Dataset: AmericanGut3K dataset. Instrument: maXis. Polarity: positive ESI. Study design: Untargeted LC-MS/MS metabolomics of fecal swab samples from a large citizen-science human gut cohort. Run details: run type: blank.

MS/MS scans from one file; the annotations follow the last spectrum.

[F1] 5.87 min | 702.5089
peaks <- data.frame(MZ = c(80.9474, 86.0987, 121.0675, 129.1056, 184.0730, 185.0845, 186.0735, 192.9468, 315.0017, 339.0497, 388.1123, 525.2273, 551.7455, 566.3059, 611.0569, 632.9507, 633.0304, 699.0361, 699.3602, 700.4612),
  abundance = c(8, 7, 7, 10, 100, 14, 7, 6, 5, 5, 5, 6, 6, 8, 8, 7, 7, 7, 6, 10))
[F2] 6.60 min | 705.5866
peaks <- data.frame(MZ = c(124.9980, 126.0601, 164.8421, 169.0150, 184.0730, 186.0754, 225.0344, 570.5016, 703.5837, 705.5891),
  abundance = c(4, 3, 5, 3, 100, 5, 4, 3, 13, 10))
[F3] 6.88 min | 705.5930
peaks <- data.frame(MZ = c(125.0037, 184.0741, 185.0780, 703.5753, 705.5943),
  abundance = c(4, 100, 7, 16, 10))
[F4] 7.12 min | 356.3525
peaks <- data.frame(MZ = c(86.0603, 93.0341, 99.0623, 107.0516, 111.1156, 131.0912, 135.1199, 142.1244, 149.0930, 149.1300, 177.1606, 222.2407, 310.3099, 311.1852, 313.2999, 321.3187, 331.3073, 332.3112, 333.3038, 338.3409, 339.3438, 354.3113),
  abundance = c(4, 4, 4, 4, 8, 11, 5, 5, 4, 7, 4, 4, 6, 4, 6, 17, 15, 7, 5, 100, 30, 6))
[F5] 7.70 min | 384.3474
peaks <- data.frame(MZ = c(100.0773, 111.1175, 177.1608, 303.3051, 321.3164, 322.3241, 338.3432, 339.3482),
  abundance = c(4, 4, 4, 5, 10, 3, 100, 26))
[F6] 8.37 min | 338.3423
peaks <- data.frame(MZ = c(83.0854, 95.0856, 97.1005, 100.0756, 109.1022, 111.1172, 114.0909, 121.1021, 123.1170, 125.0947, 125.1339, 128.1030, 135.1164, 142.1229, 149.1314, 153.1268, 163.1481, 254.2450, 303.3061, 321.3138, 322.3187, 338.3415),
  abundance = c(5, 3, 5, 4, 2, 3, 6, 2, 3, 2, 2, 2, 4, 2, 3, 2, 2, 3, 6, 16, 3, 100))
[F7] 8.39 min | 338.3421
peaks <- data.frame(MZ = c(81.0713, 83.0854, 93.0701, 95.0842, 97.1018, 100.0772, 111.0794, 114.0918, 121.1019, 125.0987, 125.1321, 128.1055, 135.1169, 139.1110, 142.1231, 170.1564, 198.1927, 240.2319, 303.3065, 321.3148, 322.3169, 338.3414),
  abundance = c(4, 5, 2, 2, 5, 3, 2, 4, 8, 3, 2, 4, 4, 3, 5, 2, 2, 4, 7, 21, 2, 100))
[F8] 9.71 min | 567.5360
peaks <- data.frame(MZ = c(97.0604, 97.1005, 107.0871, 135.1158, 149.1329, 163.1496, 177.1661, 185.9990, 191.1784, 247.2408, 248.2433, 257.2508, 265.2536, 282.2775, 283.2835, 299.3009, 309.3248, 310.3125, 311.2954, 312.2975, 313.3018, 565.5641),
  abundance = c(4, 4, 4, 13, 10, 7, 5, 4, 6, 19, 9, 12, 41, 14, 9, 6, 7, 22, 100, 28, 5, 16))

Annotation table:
F1 (702.5089): Fragments are those of a phosphatidylcholine. Mass fits PC 30:2, C38H72NO8P, as [M+H]+. Only the total of carbons and double bonds is known.
Peak formulas, by exact mass: 184.0730 = C5H15NO4P+
F2 (705.5866): Level 3: SM 34:0;O2 | C39H81N2O6P | [M+H]+.
Peak formulas, by exact mass: 705.5891 = C39H82N2O6P+ (precursor); 184.0730 = C5H15NO4P+
F3 (705.5930): [M+H]+ of SM 34:0;O2, C39H81N2O6P (rule-based lipid annotation).
Peak formulas, by exact mass: 705.5943 = C39H82N2O6P+ (precursor); 184.0741 = C5H15NO4P+
F4 (356.3525): C22H46NO2+; most likely C22H45NO2 as [M+H]+. No structure assigned.
Peak formulas, by exact mass: 338.3409 = C22H44NO+ (loss of H2O); 310.3099 = C20H40NO+ (loss of C2H6O); 111.1156 = C8H15+; 86.0603 = C4H8NO+
F5 (384.3474): C23H46NO3+; most likely C23H45NO3 as [M+H]+. No structure assigned.
Chance of each structure for C23H45NO3 [M+H]+: 2-amino-8-oxotricosanoic acid, CCCCCCCCCCCCCCCC(=O)CCCCCC(N)C(=O)O (13%); 23-amino-23-oxotricosanoic acid, NC(=O)CCCCCCCCCCCCCCCCCCCCCC(=O)O (6%); other (81%)
Peak formulas, by exact mass: 338.3432 = C22H44NO+ (loss of CH2O2); 321.3164 = C22H41O+ (loss of CH5NO2); 303.3051 = C22H39+ (loss of CH7NO3)
F6 (338.3423): C22H44NO+; most likely C22H43NO as [M+H]+. No structure assigned. Likely class: Fatty Acyls.
Peak formulas, by exact mass: 338.3415 = C22H44NO+ (precursor); 321.3138 = C22H41O+ (loss of NH3); 163.1481 = C12H19+; 153.1268 = C10H17O+; 149.1314 = C11H17+; 142.1229 = C8H16NO+; 135.1164 = C10H15+; 123.1170 = C9H15+; 114.0909 = C6H12NO+; 111.1172 = C8H15+; 100.0756 = C5H10NO+; 97.1005 = C7H13+; 95.0856 = C7H11+; 83.0854 = C6H11+
F7 (338.3421): C22H44NO+; most likely C22H43NO as [M+H]+. No structure assigned.
Peak formulas, by exact mass: 338.3414 = C22H44NO+ (precursor); 321.3148 = C22H41O+ (loss of NH3); 240.2319 = C15H30NO+ (loss of C7H14); 142.1231 = C8H16NO+; 139.1110 = C9H15O+; 135.1169 = C10H15+; 125.1321 = C9H17+; 121.1019 = C9H13+; 114.0918 = C6H12NO+; 111.0794 = C7H11O+; 97.1018 = C7H13+; 93.0701 = C7H9+; 83.0854 = C6H11+
F8 (567.5360): Composition C36H71O4+; not identified further. Likely class: Fatty Acyls.
Peak formulas, by exact mass: 311.2954 = C20H39O2+; 265.2536 = C18H33O+; 247.2408 = C18H31+; 191.1784 = C14H23+; 149.1329 = C11H17+; 135.1158 = C10H15+; 97.1005 = C7H13+
